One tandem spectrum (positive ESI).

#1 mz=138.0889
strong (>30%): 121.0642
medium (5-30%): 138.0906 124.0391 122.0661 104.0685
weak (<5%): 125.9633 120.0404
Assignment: The ion is C8H12NO+. Elutes at 0.5 min.
Peak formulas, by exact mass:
  121.0642: C8H9O+ (NH3 lost)
  138.0906: C8H12NO+ (precursor)

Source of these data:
Organism or sample type: Homo sapiens
Mass spectrometer: maXis
Study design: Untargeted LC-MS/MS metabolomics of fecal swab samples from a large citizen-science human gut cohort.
Material: feces
Extract: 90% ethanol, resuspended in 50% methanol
Clinical group: healthy
Dataset: AmericanGut3K dataset
Keywords: Fecal
MassIVE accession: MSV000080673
